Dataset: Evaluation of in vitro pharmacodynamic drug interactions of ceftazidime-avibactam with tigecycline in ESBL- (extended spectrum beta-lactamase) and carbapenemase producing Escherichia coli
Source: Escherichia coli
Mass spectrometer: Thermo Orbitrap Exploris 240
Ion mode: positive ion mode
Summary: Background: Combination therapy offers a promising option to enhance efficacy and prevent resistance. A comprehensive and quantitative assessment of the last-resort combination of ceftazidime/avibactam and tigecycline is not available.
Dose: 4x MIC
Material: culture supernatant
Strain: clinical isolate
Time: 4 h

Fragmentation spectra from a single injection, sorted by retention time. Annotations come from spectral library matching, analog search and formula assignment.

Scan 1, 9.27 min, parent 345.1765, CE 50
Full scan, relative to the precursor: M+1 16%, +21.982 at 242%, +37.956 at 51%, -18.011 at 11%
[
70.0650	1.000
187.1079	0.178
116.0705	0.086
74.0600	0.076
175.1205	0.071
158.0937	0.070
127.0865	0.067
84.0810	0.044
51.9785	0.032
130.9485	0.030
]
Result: C14H25N4O6+; most likely C14H24N4O6 as [M+H]+. No structure assigned. Likely class: Polypeptides.
Possible structures for C14H24N4O6 [M+H]+ (probability): CC(NC(=O)C1CCCN1C(=O)CNC(=O)C(N)C(C)O)C(=O)O (in silico), p=18%; other, p=82%
Peak assignments: m/z 70.0650 C4H8N+; m/z 74.0600 C3H8NO+; m/z 84.0810 C5H10N+; m/z 116.0705 C5H10NO2+; m/z 127.0865 C6H11N2O+; m/z 187.1079 C8H15N2O3+

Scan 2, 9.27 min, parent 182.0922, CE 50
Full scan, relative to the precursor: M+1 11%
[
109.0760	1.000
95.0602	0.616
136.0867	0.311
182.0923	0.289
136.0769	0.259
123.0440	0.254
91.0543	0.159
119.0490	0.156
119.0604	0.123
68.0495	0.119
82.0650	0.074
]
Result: C8H12N3O2+; most likely C8H11N3O2 as [M+H]+. No structure assigned. Likely class: Carboxylic acids and derivatives.
Possible structures for C8H11N3O2 [M+H]+ (probability): CC1NC(C(=O)O)Cc2[nH]cnc21, p=36%; CC1(C(=O)O)Cc2nc[nH]c2CN1, p=10%; CC1(C(=O)O)NCCc2[nH]cnc21, p=4%; Cn1cnc2c1CC(C(=O)O)NC2, p=3%; other, p=47%
Peak assignments: m/z 68.0495 C4H6N+; m/z 82.0650 C5H8N+; m/z 91.0543 C7H7+ (CH5N3O2 lost); m/z 95.0602 C5H7N2+ (C3H5NO2 lost); m/z 109.0760 C6H9N2+ (C2H3NO2 lost); m/z 119.0604 C7H7N2+ (CH5NO2 lost); m/z 123.0440 C7H7O2+ (CH5N3 lost); m/z 136.0867 C7H10N3+ (CH2O2 lost); m/z 182.0923 precursor

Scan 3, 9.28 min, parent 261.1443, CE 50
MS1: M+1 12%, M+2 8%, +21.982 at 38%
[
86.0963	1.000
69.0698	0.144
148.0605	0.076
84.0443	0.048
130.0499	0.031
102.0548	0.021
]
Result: [M+H]+ of C11H20N2O5. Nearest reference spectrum Leu-Glu, CC(C)CC(N)C(=O)NC(CCC(=O)O)C(=O)O; the fit is partial, so an isomer is as likely. Alternative with the same formula: Isoleucylglutamate (CCC(C)C(N)C(=O)NC(CCC(=O)O)C(=O)O).
Peak assignments: m/z 69.0698 C5H9+; m/z 84.0443 C4H6NO+; m/z 86.0963 C5H12N+; m/z 102.0548 C4H8NO2+; m/z 130.0499 C5H8NO3+; m/z 148.0605 C5H10NO4+

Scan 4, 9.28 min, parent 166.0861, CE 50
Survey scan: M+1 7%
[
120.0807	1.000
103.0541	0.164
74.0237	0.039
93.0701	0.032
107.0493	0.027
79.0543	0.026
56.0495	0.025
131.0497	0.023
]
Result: Putatively Phenylalanine (C9H11NO2, [M+H]+): NC(Cc1ccccc1)C(=O)O. (Organic acids and derivatives / Carboxylic acids and derivatives).
Peak assignments: m/z 79.0543 C6H7+ (C3H5NO2 lost); m/z 93.0701 C7H9+ (C2H3NO2 lost); m/z 103.0541 C8H7+ (CH5NO2 lost); m/z 107.0493 C7H7O+ (C2H5NO lost); m/z 120.0807 C8H10N+ (CH2O2 lost); m/z 131.0497 C9H7O+ (H2O + NH3 lost)

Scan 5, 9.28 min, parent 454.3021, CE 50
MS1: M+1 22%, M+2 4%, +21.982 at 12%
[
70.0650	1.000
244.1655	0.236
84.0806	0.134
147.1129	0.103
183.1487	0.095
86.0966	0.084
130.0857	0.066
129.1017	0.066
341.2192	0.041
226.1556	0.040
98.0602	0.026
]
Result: C22H40N5O5+; most likely C22H39N5O5 as [M+H]+. No structure assigned. Likely class: Polypeptides.
Possible structures for C22H39N5O5 [M+H]+ (probability): CCC(C)C(N)C(=O)N1CCCC1C(=O)N1CCCC1C(=O)NC(CCCCN)C(=O)O (in silico), p=20%; other, p=80%
Peak assignments: m/z 70.0650 C4H8N+; m/z 84.0806 C5H10N+; m/z 86.0966 C5H12N+; m/z 129.1017 C6H13N2O+; m/z 130.0857 C6H12NO2+; m/z 147.1129 C6H15N2O2+; m/z 183.1487 C10H19N2O+; m/z 244.1655 C11H22N3O3+

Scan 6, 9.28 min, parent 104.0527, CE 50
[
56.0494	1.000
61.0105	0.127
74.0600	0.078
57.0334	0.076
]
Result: Ion formula C4H10NS+; adduct and structure open. May be an in-source fragment.
Peak assignments: m/z 56.0494 C3H6N+ (CH4S lost); m/z 61.0105 C2H5S+ (C2H5N lost)

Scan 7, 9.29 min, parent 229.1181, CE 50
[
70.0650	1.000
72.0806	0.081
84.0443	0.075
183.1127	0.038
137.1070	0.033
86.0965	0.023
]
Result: C10H17N2O4+; most likely C10H16N2O4 as [M+H]+. No structure assigned. Likely class: Carboxylic acids and derivatives.
Peak assignments: m/z 70.0650 C4H8N+; m/z 72.0806 C4H10N+; m/z 84.0443 C4H6NO+

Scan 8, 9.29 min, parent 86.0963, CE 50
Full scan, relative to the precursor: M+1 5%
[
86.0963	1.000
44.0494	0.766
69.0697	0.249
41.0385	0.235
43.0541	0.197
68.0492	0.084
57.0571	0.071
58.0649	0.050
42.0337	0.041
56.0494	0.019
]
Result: Ion formula C5H12N+; adduct and structure open.
Peak assignments: m/z 41.0385 C3H5+ (C2H7N lost); m/z 42.0337 C2H4N+ (C3H8 lost); m/z 43.0541 C3H7+ (C2H5N lost); m/z 44.0494 C2H6N+ (C3H6 lost); m/z 58.0649 C3H8N+ (C2H4 lost); m/z 69.0697 C5H9+ (NH3 lost); m/z 86.0963 precursor

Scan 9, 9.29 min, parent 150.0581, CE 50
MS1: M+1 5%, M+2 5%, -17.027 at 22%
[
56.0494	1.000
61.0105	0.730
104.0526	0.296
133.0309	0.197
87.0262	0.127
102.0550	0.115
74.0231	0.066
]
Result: Putatively Methionine (C5H11NO2S, [M+H]+): C(=O)(O)C(N)CCSC No standard was run, so an isomer is possible. (Carboxylic acids and derivatives).
Peak assignments: m/z 56.0494 C3H6N+ (C2H6O2S lost); m/z 61.0105 C2H5S+ (C3H7NO2 lost); m/z 74.0231 C2H4NO2+ (C3H8S lost); m/z 87.0262 C4H7S+ (CH5NO2 lost); m/z 102.0550 C4H8NO2+ (CH4S lost); m/z 104.0526 C4H10NS+ (CH2O2 lost); m/z 133.0309 C5H9O2S+ (NH3 lost)

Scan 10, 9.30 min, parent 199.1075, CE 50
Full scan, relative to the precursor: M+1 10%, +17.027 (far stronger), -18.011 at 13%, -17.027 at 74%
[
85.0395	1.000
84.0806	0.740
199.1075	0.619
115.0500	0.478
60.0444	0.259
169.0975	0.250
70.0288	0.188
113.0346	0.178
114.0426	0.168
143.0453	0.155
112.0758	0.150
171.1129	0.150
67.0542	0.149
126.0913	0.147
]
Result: Ion formula C9H15N2O3+; adduct and structure open.
Peak assignments: m/z 60.0444 C2H6NO+; m/z 67.0542 C5H7+; m/z 70.0288 C3H4NO+; m/z 84.0806 C5H10N+; m/z 85.0395 C3H5N2O+; m/z 112.0758 C6H10NO+ (C3H5NO2 lost); m/z 113.0346 C4H5N2O2+ (C5H10O lost); m/z 115.0500 C4H7N2O2+ (C5H8O lost); m/z 126.0913 C7H12NO+ (C2H3NO2 lost); m/z 143.0453 C5H7N2O3+ (C4H8 lost); m/z 169.0975 C8H13N2O2+ (CH2O lost); m/z 171.1129 C8H15N2O2+ (CO lost); m/z 199.1075 precursor

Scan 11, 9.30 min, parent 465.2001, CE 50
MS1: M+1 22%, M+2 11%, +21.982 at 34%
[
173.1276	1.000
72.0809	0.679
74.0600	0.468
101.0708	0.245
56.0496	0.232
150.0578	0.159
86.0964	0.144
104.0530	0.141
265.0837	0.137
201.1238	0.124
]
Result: C18H33N4O8S+; most likely C18H32N4O8S as [M+H]+. No structure assigned. Likely class: Carboxylic acids and derivatives.
Possible structures for C18H32N4O8S [M+H]+ (probability): CSCCC(NC(=O)C(CC(=O)O)NC(=O)C(NC(=O)C(N)C(C)O)C(C)C)C(=O)O (in silico), p=6%; CSCCC(NC(=O)CC(NC(=O)C(NC(=O)C(N)C(C)O)C(C)C)C(=O)O)C(=O)O (in silico), p=5%; other, p=89%
Peak assignments: m/z 56.0496 C3H6N+; m/z 72.0809 C4H10N+; m/z 74.0600 C3H8NO+; m/z 86.0964 C5H12N+; m/z 101.0708 C4H9N2O+; m/z 104.0530 C4H10NS+; m/z 150.0578 C5H12NO2S+; m/z 173.1276 C8H17N2O2+; m/z 201.1238 C9H17N2O3+

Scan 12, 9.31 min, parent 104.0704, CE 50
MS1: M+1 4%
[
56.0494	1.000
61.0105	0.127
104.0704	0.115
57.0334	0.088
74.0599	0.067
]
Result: Ion formula C4H10NO2+; adduct and structure open.
Peak assignments: m/z 56.0494 C3H6N+ (CH4O2 lost); m/z 57.0334 C3H5O+ (CH5NO lost); m/z 74.0599 C3H8NO+ (CH2O lost); m/z 104.0704 precursor

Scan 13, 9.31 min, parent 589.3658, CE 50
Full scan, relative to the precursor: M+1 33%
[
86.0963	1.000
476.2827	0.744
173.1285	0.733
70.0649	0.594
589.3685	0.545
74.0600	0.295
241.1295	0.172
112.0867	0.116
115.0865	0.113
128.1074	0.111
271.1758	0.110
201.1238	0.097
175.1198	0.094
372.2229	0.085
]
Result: C25H49N8O8+; most likely C25H48N8O8 as [M+H]+. No structure assigned. Likely class: Carboxylic acids and derivatives.
Peak assignments: m/z 70.0649 C4H8N+; m/z 74.0600 C3H8NO+; m/z 86.0963 C5H12N+; m/z 112.0867 C5H10N3+; m/z 115.0865 C5H11N2O+; m/z 128.1074 C7H14NO+; m/z 173.1285 C8H17N2O2+; m/z 201.1238 C9H17N2O3+; m/z 241.1295 C10H17N4O3+; m/z 271.1758 C12H23N4O3+; m/z 372.2229 C16H30N5O5+; m/z 476.2827 C19H38N7O7+; m/z 589.3685 precursor

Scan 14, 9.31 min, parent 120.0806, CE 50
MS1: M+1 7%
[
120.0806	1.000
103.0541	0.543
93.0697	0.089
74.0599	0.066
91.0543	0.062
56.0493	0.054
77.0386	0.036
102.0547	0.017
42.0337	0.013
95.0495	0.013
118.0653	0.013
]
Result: Ion formula C8H10N+; adduct and structure open. May be an in-source fragment.
Peak assignments: m/z 56.0493 C3H6N+ (C5H4 lost); m/z 77.0386 C6H5+ (C2H5N lost); m/z 91.0543 C7H7+ (CH3N lost); m/z 93.0697 C7H9+ (HCN lost); m/z 103.0541 C8H7+ (NH3 lost); m/z 120.0806 precursor

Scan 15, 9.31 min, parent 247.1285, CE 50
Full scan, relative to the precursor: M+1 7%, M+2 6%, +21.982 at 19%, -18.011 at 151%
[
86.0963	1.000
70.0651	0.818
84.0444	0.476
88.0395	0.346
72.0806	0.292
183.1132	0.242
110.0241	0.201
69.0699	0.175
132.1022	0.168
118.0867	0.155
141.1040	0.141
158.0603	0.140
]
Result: Ion formula C10H19N2O5+; adduct and structure open. Likely class: Carboxylic acids and derivatives. May be an in-source fragment.
Peak assignments: m/z 69.0699 C5H9+; m/z 70.0651 C4H8N+; m/z 72.0806 C4H10N+; m/z 84.0444 C4H6NO+; m/z 86.0963 C5H12N+; m/z 88.0395 C3H6NO2+; m/z 110.0241 C5H4NO2+; m/z 118.0867 C5H12NO2+; m/z 132.1022 C6H14NO2+; m/z 158.0603 C10H8NO+ (H11NO4 lost); m/z 183.1132 C9H15N2O2+ (CH2O2 + H2O lost)

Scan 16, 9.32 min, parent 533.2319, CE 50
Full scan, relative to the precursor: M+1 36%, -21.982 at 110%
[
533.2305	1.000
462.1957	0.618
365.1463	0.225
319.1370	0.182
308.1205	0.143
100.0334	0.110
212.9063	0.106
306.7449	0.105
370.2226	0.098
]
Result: C22H34N6NaO8+; most likely C22H34N6O8 as [M+Na]+. No structure assigned. Likely class: Polypeptides.
Possible structures for C22H34N6O8 [M+Na]+ (probability): CC(NC(=O)C1CCCN1C(=O)CNC(=O)C1CC(O)CN1C(=O)C1CCCN1C(=O)CN)C(=O)O, p=10%; other, p=90%
Peak assignments: m/z 462.1957 C19H29N5NaO7+ (C3H5NO lost); m/z 533.2305 precursor

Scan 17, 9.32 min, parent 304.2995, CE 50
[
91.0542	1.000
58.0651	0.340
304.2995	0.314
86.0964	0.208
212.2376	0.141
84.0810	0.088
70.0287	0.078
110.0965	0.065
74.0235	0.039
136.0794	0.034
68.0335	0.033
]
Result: [M]+ of C21H38N: Benzododecinium, CCCCCCCCCCCC[N+](C)(C)Cc1ccccc1, or an isomer much like it.
Possible structures for C21H38N [M]+ (probability): Benzododecinium, CCCCCCCCCCCC[N+](C)(C)Cc1ccccc1, p=94%; other, p=6%
Peak assignments: m/z 58.0651 C3H8N+; m/z 84.0810 C5H10N+; m/z 86.0964 C5H12N+; m/z 91.0542 C7H7+; m/z 110.0965 C7H12N+; m/z 212.2376 C14H30N+ (C7H8 lost); m/z 304.2995 precursor

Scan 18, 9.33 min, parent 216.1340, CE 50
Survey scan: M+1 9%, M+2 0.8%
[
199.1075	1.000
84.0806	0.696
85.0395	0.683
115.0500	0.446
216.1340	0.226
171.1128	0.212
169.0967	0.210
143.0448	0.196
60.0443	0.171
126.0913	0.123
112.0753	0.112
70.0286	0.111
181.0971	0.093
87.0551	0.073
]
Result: Ion formula C9H18N3O3+; adduct and structure open. Likely class: Carboxylic acids and derivatives.
Peak assignments: m/z 60.0443 C2H6NO+; m/z 70.0286 C3H4NO+; m/z 84.0806 C5H10N+; m/z 85.0395 C3H5N2O+; m/z 87.0551 C3H7N2O+; m/z 112.0753 C6H10NO+; m/z 115.0500 C4H7N2O2+; m/z 126.0913 C7H12NO+ (C2H6N2O2 lost); m/z 143.0448 C5H7N2O3+ (C4H11N lost); m/z 169.0967 C8H13N2O2+ (CH5NO lost); m/z 171.1128 C8H15N2O2+ (CH3NO lost); m/z 181.0971 C9H13N2O2+ (H2O + NH3 lost); m/z 199.1075 C9H15N2O3+ (NH3 lost); m/z 216.1340 precursor

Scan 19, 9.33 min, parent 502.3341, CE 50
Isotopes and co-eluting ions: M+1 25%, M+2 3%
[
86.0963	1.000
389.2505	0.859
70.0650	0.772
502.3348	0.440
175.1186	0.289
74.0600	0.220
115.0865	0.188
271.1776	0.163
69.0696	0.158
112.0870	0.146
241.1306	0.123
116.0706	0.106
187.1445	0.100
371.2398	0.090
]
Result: C22H44N7O6+; most likely C22H43N7O6 as [M+H]+. No structure assigned.
Peak assignments: m/z 69.0696 C5H9+; m/z 70.0650 C4H8N+; m/z 74.0600 C3H8NO+; m/z 86.0963 C5H12N+; m/z 112.0870 C5H10N3+; m/z 115.0865 C5H11N2O+; m/z 116.0706 C5H10NO2+; m/z 175.1186 C6H15N4O2+; m/z 187.1445 C9H19N2O2+; m/z 241.1306 C12H19NO4+•; m/z 371.2398 C16H31N6O4+; m/z 389.2505 C16H33N6O5+; m/z 502.3348 precursor

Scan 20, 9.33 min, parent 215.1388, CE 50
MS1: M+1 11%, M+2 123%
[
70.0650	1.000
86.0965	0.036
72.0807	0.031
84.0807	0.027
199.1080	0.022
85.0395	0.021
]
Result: [M+H]+ of C10H18N2O3. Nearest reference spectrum H-Pro-Val-OH, CC(C)C(NC(=O)C1CCCN1)C(=O)O; the fit is partial, so an isomer is as likely.
Peak assignments: m/z 70.0650 C4H8N+; m/z 72.0807 C4H10N+; m/z 84.0807 C5H10N+; m/z 86.0965 C5H12N+

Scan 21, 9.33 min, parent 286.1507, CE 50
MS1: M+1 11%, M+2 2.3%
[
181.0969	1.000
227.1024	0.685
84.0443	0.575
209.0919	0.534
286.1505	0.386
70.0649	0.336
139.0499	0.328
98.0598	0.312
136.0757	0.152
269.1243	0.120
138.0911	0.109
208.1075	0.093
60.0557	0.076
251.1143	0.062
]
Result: C11H20N5O4+; most likely C11H19N5O4 as [M+H]+. No structure assigned. Likely class: Carboxylic acids and derivatives.
Possible structures for C11H19N5O4 [M+H]+ (probability): cyclo(L-arginyl-glutamyl), N=C(N)NCCCC1NC(=O)C(CCC(=O)O)NC1=O, p=48%; other, p=52%
Peak assignments: m/z 70.0649 C4H8N+; m/z 84.0443 C4H6NO+; m/z 98.0598 C5H8NO+; m/z 136.0757 C8H10NO+; m/z 138.0911 C8H12NO+; m/z 139.0499 C6H7N2O2+; m/z 181.0969 C9H13N2O2+; m/z 208.1075 C10H14N3O2+ (CH6N2O2 lost); m/z 209.0919 C10H13N2O3+ (CH7N3O lost); m/z 227.1024 C10H15N2O4+ (CH5N3 lost); m/z 251.1143 C11H15N4O3+ (H2O + NH3 lost); m/z 269.1243 C11H17N4O4+ (NH3 lost); m/z 286.1505 precursor

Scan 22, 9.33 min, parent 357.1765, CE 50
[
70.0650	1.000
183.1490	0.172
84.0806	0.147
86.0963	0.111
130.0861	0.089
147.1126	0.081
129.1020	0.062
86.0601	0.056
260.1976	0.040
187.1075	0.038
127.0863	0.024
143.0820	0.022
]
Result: C15H25N4O6+; most likely C15H24N4O6 as [M+H]+. No structure assigned.
Possible structures for C15H24N4O6 [M+H]+ (probability): CC(NC(=O)C1CCCN1C(=O)CNC(=O)C1CC(O)CN1)C(=O)O (in silico), p=18%; other, p=82%
Peak assignments: m/z 70.0650 C4H8N+; m/z 84.0806 C5H10N+; m/z 86.0601 C4H8NO+; m/z 86.0963 C5H12N+; m/z 129.1020 C6H13N2O+; m/z 130.0861 C6H12NO2+; m/z 147.1126 C6H15N2O2+; m/z 183.1490 C10H19N2O+

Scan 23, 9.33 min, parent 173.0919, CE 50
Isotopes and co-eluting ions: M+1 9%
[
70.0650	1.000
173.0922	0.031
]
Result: C7H13N2O3+; most likely C7H12N2O3 as [M+H]+. No structure assigned. Likely class: Carboxylic acids and derivatives.
Possible structures for C7H12N2O3 [M+H]+ (probability): H-pro-gly-oh, O=C(O)CNC(=O)C1CCCN1, p=24%; Glycyl-L-proline, NCC(=O)N1CCCC1C(=O)O, p=16%; other, p=60%
Peak assignments: m/z 70.0650 C4H8N+; m/z 173.0922 precursor

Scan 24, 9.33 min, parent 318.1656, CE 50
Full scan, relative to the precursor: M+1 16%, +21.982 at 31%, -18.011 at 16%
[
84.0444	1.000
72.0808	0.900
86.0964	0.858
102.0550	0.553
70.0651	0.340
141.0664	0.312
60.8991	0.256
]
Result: C13H24N3O6+; most likely C13H23N3O6 as [M+H]+. No structure assigned.
Possible structures for C13H23N3O6 [M+H]+ (probability): Glu-Val-Ala, CC(NC(=O)C(NC(=O)C(N)CCC(=O)O)C(C)C)C(=O)O, p=21%; other, p=79%
Peak assignments: m/z 70.0651 C4H8N+; m/z 72.0808 C4H10N+; m/z 84.0444 C4H6NO+; m/z 86.0964 C5H12N+; m/z 102.0550 C4H8NO2+; m/z 141.0664 C6H9N2O2+

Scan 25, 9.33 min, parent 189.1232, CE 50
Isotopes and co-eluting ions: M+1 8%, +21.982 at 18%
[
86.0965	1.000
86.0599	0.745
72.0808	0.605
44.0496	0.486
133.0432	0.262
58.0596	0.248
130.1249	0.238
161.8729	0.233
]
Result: Ion formula C8H17N2O3+; adduct and structure open.
Peak assignments: m/z 44.0496 C2H6N+; m/z 72.0808 C4H10N+; m/z 86.0599 C4H8NO+; m/z 86.0965 C5H12N+

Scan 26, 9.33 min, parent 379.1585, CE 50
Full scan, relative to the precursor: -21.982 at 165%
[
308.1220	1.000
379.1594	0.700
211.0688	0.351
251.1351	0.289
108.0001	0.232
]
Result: C15H24N4NaO6+; most likely C15H24N4O6 as [M+Na]+. No structure assigned. This ion alone may not settle the call.
Peak assignments: m/z 211.0688 C7H12N2NaO4+; m/z 251.1351 C8H19N4O5+; m/z 308.1220 C12H19N3NaO5+ (C3H5NO lost); m/z 379.1594 precursor

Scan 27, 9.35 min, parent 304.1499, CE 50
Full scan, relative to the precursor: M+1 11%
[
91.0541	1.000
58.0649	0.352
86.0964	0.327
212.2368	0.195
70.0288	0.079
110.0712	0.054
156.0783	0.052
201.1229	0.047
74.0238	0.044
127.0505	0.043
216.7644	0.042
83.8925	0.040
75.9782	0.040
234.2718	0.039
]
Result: C12H22N3O6+; most likely C12H21N3O6 as [M+H]+. No structure assigned.
Peak assignments: m/z 58.0649 C3H8N+; m/z 70.0288 C3H4NO+; m/z 74.0238 C2H4NO2+; m/z 86.0964 C5H12N+; m/z 91.0541 C7H7+; m/z 110.0712 C5H8N3+; m/z 127.0505 C5H7N2O2+; m/z 201.1229 C9H17N2O3+

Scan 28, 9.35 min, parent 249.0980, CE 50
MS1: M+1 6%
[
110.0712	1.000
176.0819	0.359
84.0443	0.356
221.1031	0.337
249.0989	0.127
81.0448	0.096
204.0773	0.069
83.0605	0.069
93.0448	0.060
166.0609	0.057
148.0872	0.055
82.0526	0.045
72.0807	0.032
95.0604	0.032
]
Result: Ion formula C11H13N4O3+; adduct and structure open. Likely class: Carboxylic acids and derivatives. May be an in-source fragment.
Peak assignments: m/z 81.0448 C4H5N2+; m/z 83.0605 C4H7N2+; m/z 84.0443 C4H6NO+; m/z 93.0448 C5H5N2+; m/z 110.0712 C5H8N3+; m/z 148.0872 C8H10N3+; m/z 166.0609 C7H8N3O2+ (C4H5NO lost); m/z 176.0819 C9H10N3O+ (C2H3NO2 lost); m/z 204.0773 C10H10N3O2+ (CH3NO lost); m/z 221.1031 C10H13N4O2+ (CO lost); m/z 249.0989 precursor

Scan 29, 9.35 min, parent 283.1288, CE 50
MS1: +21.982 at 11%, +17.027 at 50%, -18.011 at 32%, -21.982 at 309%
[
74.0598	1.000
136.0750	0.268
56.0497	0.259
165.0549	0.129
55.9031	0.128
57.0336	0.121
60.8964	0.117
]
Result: C13H19N2O5+; most likely C13H18N2O5 as [M+H]+. No structure assigned. Likely class: Carboxylic acids and derivatives.
Possible structures for C13H18N2O5 [M+H]+ (probability): Thr-Tyr, CC(O)C(N)C(=O)NC(Cc1ccc(O)cc1)C(=O)O, p=49%; other, p=51%
Peak assignments: m/z 56.0497 C3H6N+; m/z 57.0336 C3H5O+; m/z 74.0598 C3H8NO+; m/z 136.0750 C8H10NO+; m/z 165.0549 C9H9O3+

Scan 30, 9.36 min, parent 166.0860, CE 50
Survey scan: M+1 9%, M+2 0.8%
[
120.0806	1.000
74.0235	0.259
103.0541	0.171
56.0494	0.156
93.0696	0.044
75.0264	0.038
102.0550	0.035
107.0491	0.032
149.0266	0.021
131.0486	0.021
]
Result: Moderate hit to Phenylalanine, OC(=O)C(N)Cc1ccccc1; C9H11NO2 as [M+H]+. The formula is firmer than the structure.
Peak assignments: m/z 93.0696 C7H9+ (C2H3NO2 lost); m/z 103.0541 C8H7+ (CH5NO2 lost); m/z 107.0491 C7H7O+ (C2H5NO lost); m/z 120.0806 C8H10N+ (CH2O2 lost); m/z 131.0486 C9H7O+ (H2O + NH3 lost)

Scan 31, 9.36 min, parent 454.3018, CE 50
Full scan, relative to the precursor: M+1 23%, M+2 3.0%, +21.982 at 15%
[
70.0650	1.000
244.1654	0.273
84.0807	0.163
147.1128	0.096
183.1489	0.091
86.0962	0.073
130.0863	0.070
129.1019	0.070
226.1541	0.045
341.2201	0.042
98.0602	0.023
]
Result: C22H40N5O5+; most likely C22H39N5O5 as [M+H]+. No structure assigned. Likely class: Polypeptides.
Possible structures for C22H39N5O5 [M+H]+ (probability): CCC(C)C(N)C(=O)N1CCCC1C(=O)N1CCCC1C(=O)NC(CCCCN)C(=O)O (in silico), p=20%; other, p=80%
Peak assignments: m/z 70.0650 C4H8N+; m/z 84.0807 C5H10N+; m/z 86.0962 C5H12N+; m/z 129.1019 C6H13N2O+; m/z 130.0863 C6H12NO2+; m/z 147.1128 C6H15N2O2+; m/z 183.1489 C10H19N2O+; m/z 226.1541 C11H20N3O2+; m/z 244.1654 C11H22N3O3+

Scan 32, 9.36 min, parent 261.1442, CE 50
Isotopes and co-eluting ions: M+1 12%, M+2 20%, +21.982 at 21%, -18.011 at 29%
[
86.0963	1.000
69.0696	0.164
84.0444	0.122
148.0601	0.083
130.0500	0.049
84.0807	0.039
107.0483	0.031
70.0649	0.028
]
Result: Tentative: Leu-Glu (C11H20N2O5, [M+H]+), CC(C)CC(N)C(=O)NC(CCC(=O)O)C(=O)O, or a close isomer. Belongs to Organic acids and derivatives > Carboxylic acids and derivatives.
Peak assignments: m/z 69.0696 C5H9+; m/z 70.0649 C4H8N+; m/z 84.0444 C4H6NO+; m/z 84.0807 C5H10N+; m/z 86.0963 C5H12N+; m/z 107.0483 C7H7O+; m/z 130.0500 C5H8NO3+; m/z 148.0601 C5H10NO4+

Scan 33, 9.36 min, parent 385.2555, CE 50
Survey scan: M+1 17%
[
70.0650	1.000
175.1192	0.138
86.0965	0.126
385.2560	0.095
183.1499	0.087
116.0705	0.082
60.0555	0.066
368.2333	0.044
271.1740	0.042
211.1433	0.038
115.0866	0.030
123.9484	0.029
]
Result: C17H33N6O4+; most likely C17H32N6O4 as [M+H]+. No structure assigned. Likely class: Polypeptides.
Possible structures for C17H32N6O4 [M+H]+ (probability): prolylisoleucylarginine, CCC(C)C(NC(=O)C1CCCN1)C(=O)NC(CCCN=C(N)N)C(=O)O, p=34%; Pro-Leu-Arg, CC(C)CC(NC(=O)C1CCCN1)C(=O)NC(CCCN=C(N)N)C(=O)O, p=5%; other, p=61%
Peak assignments: m/z 70.0650 C4H8N+; m/z 86.0965 C5H12N+; m/z 116.0705 C5H10NO2+; m/z 175.1192 C6H15N4O2+; m/z 183.1499 C10H19N2O+; m/z 385.2560 precursor
